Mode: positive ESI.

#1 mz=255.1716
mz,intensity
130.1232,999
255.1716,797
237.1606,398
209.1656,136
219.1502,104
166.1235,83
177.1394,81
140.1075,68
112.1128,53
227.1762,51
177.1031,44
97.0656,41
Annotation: Tentative composition C13H23N2O3+. Confidence 0.81. Retention 3.2 min.
Peaks:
- 97.0656 C6H9O+
- 112.1128 C7H14N+
- 130.1232 C7H16NO+
- 140.1075 C8H14NO+
- 166.1235 C10H16NO+ loss of C3H7NO2
- 177.1031 C10H13N2O+ loss of C3H10O2
- 177.1394 C11H17N2+ loss of C2H6O3
- 209.1656 C12H21N2O+ loss of CH2O2
- 219.1502 C13H19N2O+ loss of 2 H2O
- 227.1762 C12H23N2O2+ loss of CO
- 237.1606 C13H21N2O2+ loss of H2O
- 255.1716 C13H23N2O3+ (precursor)

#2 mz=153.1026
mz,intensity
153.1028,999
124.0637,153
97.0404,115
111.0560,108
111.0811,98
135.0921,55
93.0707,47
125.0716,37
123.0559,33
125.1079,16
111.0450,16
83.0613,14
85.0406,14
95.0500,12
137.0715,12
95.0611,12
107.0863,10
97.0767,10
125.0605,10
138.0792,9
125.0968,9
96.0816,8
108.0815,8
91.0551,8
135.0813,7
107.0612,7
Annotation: The ion is C8H13N2O+. Confidence 0.98. Retention 3.1 min.
Peaks:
- 83.0613 C4H7N2+ loss of C4H6O
- 85.0406 C3H5N2O+ loss of C5H8
- 91.0551 C7H7+ loss of CH6N2O
- 93.0707 C7H9+ loss of CH4N2O
- 95.0500 C6H7O+ loss of C2H6N2
- 95.0611 C5H7N2+ loss of C3H6O
- 96.0816 C6H10N+ loss of C2H3NO
- 97.0404 C4H5N2O+ loss of C4H8
- 97.0767 C5H9N2+ loss of C3H4O
- 107.0612 C6H7N2+ loss of C2H6O
- 108.0815 C7H10N+ loss of CH3NO
- 111.0560 C5H7N2O+ loss of C3H6
- 111.0811 C7H11O+ loss of CH2N2
- 123.0559 C6H7N2O+ loss of C2H6
- 124.0637 C6H8N2O+•
- 125.0716 C6H9N2O+ loss of C2H4
- 125.1079 C7H13N2+ loss of CO
- 135.0921 C8H11N2+ loss of H2O
- 137.0715 C7H9N2O+ loss of CH4
- 153.1028 C8H13N2O+ (precursor)

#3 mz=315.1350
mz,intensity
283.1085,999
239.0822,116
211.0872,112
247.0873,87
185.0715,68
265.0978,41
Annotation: C17H19N2O4+; most likely C17H18N2O4 as [M+H]+. No structure assigned. Class: Harmala alkaloids. Confidence 0.99. Retention 3.2 min.
Chance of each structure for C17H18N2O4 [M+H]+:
- COC(CC(=O)c1nccc2c1[nH]c1ccccc12)C(O)CO (in silico) (18%)
- something else (82%)
Peaks:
- 185.0715 C11H9N2O+
- 211.0872 C13H11N2O+
- 239.0822 C14H11N2O2+ loss of C3H8O2
- 247.0873 C16H11N2O+ loss of CH8O3
- 265.0978 C16H13N2O2+ loss of CH6O2
- 283.1085 C16H15N2O3+ loss of CH4O

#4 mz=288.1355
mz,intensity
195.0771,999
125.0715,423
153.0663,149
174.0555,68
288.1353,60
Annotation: The ion is C15H18N3O3+. Confidence 1.00. Retention 3.2 min.
Peaks:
- 125.0715 C6H9N2O+
- 153.0663 C7H9N2O2+
- 174.0555 C10H8NO2+
- 195.0771 C9H11N2O3+ loss of C6H7N
- 288.1353 C15H18N3O3+ (precursor)

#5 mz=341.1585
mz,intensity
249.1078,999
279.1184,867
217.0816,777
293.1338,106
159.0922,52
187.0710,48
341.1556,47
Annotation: Unassigned. Retention 3.2 min.

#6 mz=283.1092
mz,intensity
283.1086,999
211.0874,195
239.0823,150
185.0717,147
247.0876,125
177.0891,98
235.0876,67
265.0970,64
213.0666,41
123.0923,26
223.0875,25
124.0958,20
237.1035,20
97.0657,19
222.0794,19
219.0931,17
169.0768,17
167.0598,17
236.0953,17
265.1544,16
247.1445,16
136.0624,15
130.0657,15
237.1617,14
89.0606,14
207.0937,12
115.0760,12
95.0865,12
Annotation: The ion is C16H15N2O3+. Confidence 1.00. Retention 3.2 min.
Peaks:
- 97.0657 C6H9O+
- 130.0657 C9H8N+
- 169.0768 C11H9N2+
- 185.0717 C11H9N2O+ loss of C5H6O2
- 211.0874 C13H11N2O+ loss of C3H4O2
- 213.0666 C12H9N2O2+ loss of C4H6O
- 219.0931 C15H11N2+ loss of CH2O2 + H2O
- 223.0875 C14H11N2O+ loss of C2H4O2
- 235.0876 C15H11N2O+ loss of CH4O2
- 237.1035 C15H13N2O+ loss of CH2O2
- 239.0823 C14H11N2O2+ loss of C2H4O
- 247.0876 C16H11N2O+ loss of 2 H2O
- 283.1086 C16H15N2O3+ (precursor)

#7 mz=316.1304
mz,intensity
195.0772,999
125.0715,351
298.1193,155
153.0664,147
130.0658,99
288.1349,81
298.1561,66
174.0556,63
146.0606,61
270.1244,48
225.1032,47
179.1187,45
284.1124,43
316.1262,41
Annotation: C16H18N3O4+; most likely C16H17N3O4 as [M+H]+. No structure assigned. Confidence 0.94. Retention 3.1 min.
Chance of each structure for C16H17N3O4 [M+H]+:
- Asperochramide D, O=C1NC(CC2(O)C(=O)Nc3ccccc32)C(=O)N2CCCC12 (8%)
- O=CNc1ccccc1C(=O)CC1NC(=O)C2CCCN2C1=O (in silico) (4%)
- something else (88%)
Peaks:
- 125.0715 C6H9N2O+
- 130.0658 C9H8N+
- 146.0606 C9H8NO+
- 153.0664 C7H9N2O2+
- 174.0556 C10H8NO2+
- 179.1187 C10H15N2O+
- 195.0772 C9H11N2O3+
- 225.1032 C14H13N2O+ loss of C2H5NO3
- 270.1244 C15H16N3O2+ loss of CH2O2
- 288.1349 C15H18N3O3+ loss of CO
- 298.1193 C16H16N3O3+ loss of H2O

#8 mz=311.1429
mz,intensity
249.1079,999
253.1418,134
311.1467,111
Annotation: No annotation. Retention 3.2 min.

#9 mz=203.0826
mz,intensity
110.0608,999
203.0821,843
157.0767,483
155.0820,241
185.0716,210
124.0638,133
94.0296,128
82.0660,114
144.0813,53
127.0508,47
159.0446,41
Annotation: The ion is C11H11N2O2+. Confidence 0.99. Retention 3.1 min.
Peaks:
- 82.0660 C5H8N+
- 94.0296 C5H4NO+
- 110.0608 C6H8NO+ loss of C5H3NO
- 124.0638 C6H8N2O+•
- 127.0508 C5H7N2O2+ loss of C6H4
- 144.0813 C10H10N+ loss of CHNO2
- 157.0767 C10H9N2+ loss of CH2O2
- 159.0446 C10H7O2+ loss of CH4N2
- 185.0716 C11H9N2O+ loss of H2O
- 203.0821 C11H11N2O2+ (precursor)

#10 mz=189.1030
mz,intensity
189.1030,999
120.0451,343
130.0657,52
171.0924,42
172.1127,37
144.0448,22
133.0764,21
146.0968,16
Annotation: C11H13N2O+; most likely C11H12N2O as [M+H]+. No structure assigned. Confidence 0.95. Retention 3.2 min.
Chance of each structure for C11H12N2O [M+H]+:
- 4-amino-N-but-3-ynylbenzamide, C#CCCNC(=O)c1ccc(N)cc1 (9%)
- 4-amino-N-but-3-yn-2-ylbenzamide, C#CC(C)NC(=O)c1ccc(N)cc1 (7%)
- 1,2,3,9-tetrahydropyrrolo[2,1-b]quinazolin-9-ol, OC1c2ccccc2N=C2CCCN21 (5%)
- something else (79%)
Peaks:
- 120.0451 C7H6NO+ loss of C4H7N
- 130.0657 C9H8N+ loss of C2H5NO
- 133.0764 C8H9N2+ loss of C3H4O
- 144.0448 C9H6NO+ loss of C2H7N
- 146.0968 C10H12N+ loss of HNCO
- 171.0924 C11H11N2+ loss of H2O
- 189.1030 C11H13N2O+ (precursor)

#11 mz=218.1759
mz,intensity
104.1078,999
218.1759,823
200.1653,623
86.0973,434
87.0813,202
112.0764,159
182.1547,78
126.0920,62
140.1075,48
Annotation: C11H24NO3+; most likely C11H23NO3 as [M+H]+. No structure assigned. Confidence 0.99. Retention 3.1 min.
Chance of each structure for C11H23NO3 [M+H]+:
- O=C(CCCCCO)NCCCCCO (in silico) (12%)
- something else (88%)
Peaks:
- 86.0973 C5H12N+
- 87.0813 C5H11O+
- 104.1078 C5H14NO+
- 112.0764 C6H10NO+
- 140.1075 C8H14NO+ loss of C3H10O2
- 182.1547 C11H20NO+ loss of 2 H2O
- 200.1653 C11H22NO2+ loss of H2O
- 218.1759 C11H24NO3+ (precursor)

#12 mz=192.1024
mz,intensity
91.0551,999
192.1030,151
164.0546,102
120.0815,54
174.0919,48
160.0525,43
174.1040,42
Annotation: The ion is C11H14NO2+. Confidence 1.00. Retention 3.2 min.
Peaks:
- 91.0551 C7H7+
- 120.0815 C8H10N+ loss of C3H4O2
- 174.0919 C11H12NO+ loss of H2O
- 192.1030 C11H14NO2+ (precursor)

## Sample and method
The study covers: Epicoccum, Bacillus
MS platform: Q Exactive
Preparation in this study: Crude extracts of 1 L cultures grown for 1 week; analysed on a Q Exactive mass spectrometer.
Time: 1 week
Material: crude extract of culture
Project: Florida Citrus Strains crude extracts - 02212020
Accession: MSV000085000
